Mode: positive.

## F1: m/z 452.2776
83.085 = 103 C6H11+; 86.060 = 241 C4H8NO+; 95.085 = 166 C7H11+;
131.081 = 197; 280.263 = 94 C18H34NO+; 311.257 = 651 C19H35O3+;
312.260 = 131; 313.273 = 999 C19H37O3+; 314.276 = 97;
452.278 = 199 C21H43NO7P+ (precursor)
Annotation?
Level 3: LPE 16:1 | C21H42NO7P | [M+H]+. Observed at 12.3 min.

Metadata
Source: Vibrio coralliilyticus
Acquired on: impact II
Extract: dried (lyophilized) material
Material: bacterial culture from coral isolate
Repository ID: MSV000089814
